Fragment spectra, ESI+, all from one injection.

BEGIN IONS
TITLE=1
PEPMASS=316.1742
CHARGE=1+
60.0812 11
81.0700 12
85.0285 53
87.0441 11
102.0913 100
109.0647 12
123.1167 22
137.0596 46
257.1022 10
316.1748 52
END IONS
[M+H]+ of CAR 8:2;O2, C15H25NO6 (rule-based lipid annotation). Elutes at 2.0 min.
Peak assignments: 60.0812 C3H10N+; 81.0700 C6H9+; 85.0285 C4H5O2+; 87.0441 C4H7O2+; 102.0913 C5H12NO+; 109.0647 C7H9O+; 123.1167 C9H15+; 137.0596 C8H9O2+; 257.1022 C12H17O6+ loss of C3H9N; 316.1748 precursor

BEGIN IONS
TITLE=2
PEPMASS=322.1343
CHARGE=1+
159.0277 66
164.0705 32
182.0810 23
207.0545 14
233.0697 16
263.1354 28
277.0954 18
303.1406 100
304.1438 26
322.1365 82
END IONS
Unknown. Elutes at 1.1 min.

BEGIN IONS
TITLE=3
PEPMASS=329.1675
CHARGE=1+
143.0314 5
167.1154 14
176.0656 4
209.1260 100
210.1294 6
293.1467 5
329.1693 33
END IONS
Ion C13H26N2NaO6+, likely [M+Na]+ of C13H26N2O6; structure open. Estimated probability 0.98. Elutes at 0.3 min.
Peak assignments: 143.0314 C4H8NaO4+; 167.1154 C7H16N2NaO+; 209.1260 C9H18N2NaO2+; 329.1693 precursor
Structure candidates for C13H26N2O6 [M+Na]+, most likely first: CC(=O)NCCCCCNC(C=O)C(O)C(O)C(O)CO (in silico): 0.05; CC(=O)NCCCCCNC1OC(CO)C(O)C(O)C1O (in silico): 0.05; CC(=O)NCCCCCNC1C(O)OC(CO)C(O)C1O (in silico): 0.03; other: 0.87

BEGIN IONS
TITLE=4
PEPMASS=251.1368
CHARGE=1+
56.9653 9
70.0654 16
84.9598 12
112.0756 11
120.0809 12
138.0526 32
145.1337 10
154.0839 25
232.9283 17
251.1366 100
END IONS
Ion C11H20N2NaO3+, likely [M+Na]+ of C11H20N2O3; structure open. Likely class: Carboxylic acids and derivatives. Another ion of the same compound would help confirm this. Estimated probability 0.90. Elutes at 0.9 min.
Peak assignments: 70.0654 C4H8N+; 112.0756 C6H10NO+; 120.0809 C8H10N+; 138.0526 C5H9NNaO2+; 145.1337 C7H17N2O+; 154.0839 C6H13NNaO2+ loss of C5H7NO; 251.1366 precursor

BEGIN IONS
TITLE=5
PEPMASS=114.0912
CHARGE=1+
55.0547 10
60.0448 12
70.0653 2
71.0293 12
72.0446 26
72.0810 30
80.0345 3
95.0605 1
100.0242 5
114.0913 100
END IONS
Composition C6H12NO+; not identified further. Estimated probability 0.98. Elutes at 0.3 min.
Peak assignments: 55.0547 C4H7+ loss of C2H5NO; 60.0448 C2H6NO+ loss of C4H6; 70.0653 C4H8N+ loss of C2H4O; 72.0446 C3H6NO+ loss of C3H6; 72.0810 C4H10N+ loss of C2H2O; 114.0913 precursor

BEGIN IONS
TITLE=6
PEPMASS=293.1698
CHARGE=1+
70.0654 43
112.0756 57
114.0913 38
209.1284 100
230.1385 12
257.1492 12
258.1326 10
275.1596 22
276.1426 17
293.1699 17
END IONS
Ion C12H25N2O6+, likely [M+H]+ of C12H24N2O6; structure open. Estimated probability 1.00. Elutes at 0.3 min.
Peak assignments: 70.0654 C4H8N+; 112.0756 C6H10NO+; 114.0913 C6H12NO+; 209.1284 C11H17N2O2+ loss of CH8O4; 230.1385 C11H20NO4+ loss of CH5NO2; 257.1492 C12H21N2O4+ loss of 2 H2O; 258.1326 C12H20NO5+ loss of H2O + NH3; 275.1596 C12H23N2O5+ loss of H2O; 293.1699 precursor

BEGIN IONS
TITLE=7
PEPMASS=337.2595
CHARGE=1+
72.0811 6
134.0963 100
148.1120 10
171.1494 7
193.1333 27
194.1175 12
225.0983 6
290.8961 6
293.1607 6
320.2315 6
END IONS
Tentative composition C18H33N4O2+. Estimated probability 0.80. Elutes at 2.3 min.
Peak assignments: 72.0811 C4H10N+; 134.0963 C9H12N+; 148.1120 C10H14N+; 171.1494 C9H19N2O+; 193.1333 C11H17N2O+; 194.1175 C11H16NO2+

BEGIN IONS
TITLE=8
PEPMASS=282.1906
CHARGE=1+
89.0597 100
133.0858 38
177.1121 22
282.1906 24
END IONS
Composition C12H28NO6+; not identified further. Likely class: Organooxygen compounds. Estimated probability 1.00. Elutes at 2.1 min.
Peak assignments: 89.0597 C4H9O2+; 177.1121 C8H17O4+; 282.1906 precursor

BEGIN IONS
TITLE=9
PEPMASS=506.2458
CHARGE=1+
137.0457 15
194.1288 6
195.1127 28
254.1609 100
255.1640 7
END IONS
No annotation. Elutes at 0.4 min.

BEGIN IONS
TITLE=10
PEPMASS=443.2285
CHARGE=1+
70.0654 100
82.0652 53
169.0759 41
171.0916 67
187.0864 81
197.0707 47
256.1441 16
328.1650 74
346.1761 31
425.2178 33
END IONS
Ion C23H31N4O5+, likely [M+H]+ of C23H30N4O5; structure open. Likely class: Carboxylic acids and derivatives. Estimated probability 0.95. Elutes at 2.3 min.
Peak assignments: 70.0654 C4H8N+; 82.0652 C5H8N+; 169.0759 C11H9N2+; 171.0916 C11H11N2+; 187.0864 C11H11N2O+; 197.0707 C12H9N2O+; 256.1441 C15H18N3O+; 328.1650 C18H22N3O3+; 346.1761 C18H24N3O4+ loss of C5H7NO; 425.2178 C23H29N4O4+ loss of H2O

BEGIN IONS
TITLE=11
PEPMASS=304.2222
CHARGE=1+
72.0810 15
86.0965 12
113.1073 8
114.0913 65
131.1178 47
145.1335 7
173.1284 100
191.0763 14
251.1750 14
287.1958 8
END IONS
Tentative composition C14H30N3O4+. Estimated probability 0.54. Elutes at 0.4 min.
Peak assignments: 72.0810 C4H10N+; 86.0965 C5H12N+; 113.1073 C6H13N2+; 114.0913 C6H12NO+; 131.1178 C6H15N2O+; 145.1335 C7H17N2O+; 173.1284 C8H17N2O2+; 251.1750 C14H23N2O2+ loss of 2 H2O + NH3; 287.1958 C14H27N2O4+ loss of NH3

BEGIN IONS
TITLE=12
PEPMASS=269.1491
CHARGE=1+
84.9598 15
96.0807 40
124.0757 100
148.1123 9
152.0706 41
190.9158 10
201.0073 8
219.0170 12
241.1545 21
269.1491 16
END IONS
Composition C13H21N2O4+; not identified further. Another ion of the same compound would help confirm this. Estimated probability 0.92. Elutes at 1.7 min.
Peak assignments: 96.0807 C6H10N+; 124.0757 C7H10NO+; 148.1123 C10H14N+; 152.0706 C8H10NO2+; 241.1545 C12H21N2O3+ loss of CO; 269.1491 precursor

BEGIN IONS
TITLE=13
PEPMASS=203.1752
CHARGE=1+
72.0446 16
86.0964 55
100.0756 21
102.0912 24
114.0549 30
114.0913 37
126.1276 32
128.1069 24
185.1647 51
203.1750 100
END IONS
Composition C10H23N2O2+; not identified further. Estimated probability 1.00. Elutes at 0.4 min.
Peak assignments: 72.0446 C3H6NO+; 86.0964 C5H12N+; 100.0756 C5H10NO+; 102.0912 C5H12NO+; 114.0913 C6H12NO+ loss of C4H11NO; 126.1276 C8H16N+ loss of C2H7NO2; 128.1069 C7H14NO+ loss of C3H9NO; 185.1647 C10H21N2O+ loss of H2O; 203.1750 precursor

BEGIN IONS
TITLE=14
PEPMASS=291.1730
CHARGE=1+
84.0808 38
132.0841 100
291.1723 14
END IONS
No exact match. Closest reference: Met-Leu, CSCCC(N)C(=O)NC(CC(C)C)C(=O)O ([M+H]+ 263.1424), shifted by +28.0313 (+C2H4). (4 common, 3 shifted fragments) That gives C13H26N2O3S ([M+H]+). Elutes at 2.3 min.
Peak assignments: 84.0808 C5H10N+; 132.0841 C6H14NS+; 291.1723 precursor

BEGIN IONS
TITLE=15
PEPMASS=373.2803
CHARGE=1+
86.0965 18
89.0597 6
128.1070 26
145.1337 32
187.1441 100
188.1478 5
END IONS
Composition C18H37N4O4+; not identified further. Likely class: Carboxylic acids and derivatives. Estimated probability 1.00. Elutes at 0.6 min.
Peak assignments: 86.0965 C5H12N+; 128.1070 C7H14NO+; 145.1337 C7H17N2O+; 187.1441 C9H19N2O2+

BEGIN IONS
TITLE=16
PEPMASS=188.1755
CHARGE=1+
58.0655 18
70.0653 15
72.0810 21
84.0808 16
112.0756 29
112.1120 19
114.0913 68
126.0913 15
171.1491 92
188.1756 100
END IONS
Ion C9H22N3O+, likely [M+H]+ of C9H21N3O; structure open. Estimated probability 0.99. Elutes at 0.3 min.
Peak assignments: 58.0655 C3H8N+; 70.0653 C4H8N+; 72.0810 C4H10N+; 84.0808 C5H10N+; 112.1120 C7H14N+ loss of C2H8N2O; 114.0913 C6H12NO+ loss of C3H10N2; 171.1491 C9H19N2O+ loss of NH3; 188.1756 precursor
Structure candidates for C9H21N3O [M+H]+, most likely first: N1-Acetylspermidine, CC(=O)NCCCNCCCCN: 0.09; N8-Acetylspermidine, CC(=O)NCCCCNCCCN: 0.06; other: 0.85

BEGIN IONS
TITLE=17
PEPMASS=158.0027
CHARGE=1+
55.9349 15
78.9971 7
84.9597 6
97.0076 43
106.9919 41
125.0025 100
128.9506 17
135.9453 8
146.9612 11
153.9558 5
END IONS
Unassigned. Elutes at 1.2 min.

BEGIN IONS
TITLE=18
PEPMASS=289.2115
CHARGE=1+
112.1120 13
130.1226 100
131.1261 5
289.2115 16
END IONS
Ion C14H29N2O4+, likely [M+H]+ of C14H28N2O4; structure open. Likely class: Carboxylic acids and derivatives. Estimated probability 0.99. Elutes at 2.2 min.
Peak assignments: 112.1120 C7H14N+; 130.1226 C7H16NO+; 289.2115 precursor

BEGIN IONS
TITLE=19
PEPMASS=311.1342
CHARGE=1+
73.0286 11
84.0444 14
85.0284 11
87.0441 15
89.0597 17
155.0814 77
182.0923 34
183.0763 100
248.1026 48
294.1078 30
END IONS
Ion C13H19N4O5+; neutral C13H18N4O5, RDBE 7; structure open. Elutes at 2.3 min.
Peak assignments: 73.0286 C3H5O2+; 84.0444 C4H6NO+; 85.0284 C4H5O2+; 87.0441 C4H7O2+; 89.0597 C4H9O2+; 155.0814 C7H11N2O2+; 182.0923 C8H12N3O2+; 183.0763 C8H11N2O3+; 248.1026 C12H14N3O3+ loss of CH5NO2; 294.1078 C13H16N3O5+ loss of NH3

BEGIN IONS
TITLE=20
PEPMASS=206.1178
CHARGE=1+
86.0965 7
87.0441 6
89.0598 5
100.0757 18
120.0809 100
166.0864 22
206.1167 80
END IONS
Ion C12H16NO2+, likely [M+H]+ of C12H15NO2; structure open. Estimated probability 0.83. Elutes at 0.5 min.
Peak assignments: 86.0965 C5H12N+; 87.0441 C4H7O2+; 100.0757 C5H10NO+; 120.0809 C8H10N+ loss of C4H6O2; 166.0864 C9H12NO2+ loss of C3H4; 206.1167 precursor
Structure candidates for C12H15NO2 [M+H]+, most likely first: 3-phenyl-2-(prop-1-en-2-ylamino)propanoic acid, C=C(C)NC(Cc1ccccc1)C(=O)O: 0.45; other: 0.55

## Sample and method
Source: Homo sapiens
Instrument: Q Exactive
Study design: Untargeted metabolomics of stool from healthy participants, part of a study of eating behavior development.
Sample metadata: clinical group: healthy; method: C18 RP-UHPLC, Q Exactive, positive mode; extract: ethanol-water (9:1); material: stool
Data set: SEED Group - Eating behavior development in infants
Tags: Metabolomics
MassIVE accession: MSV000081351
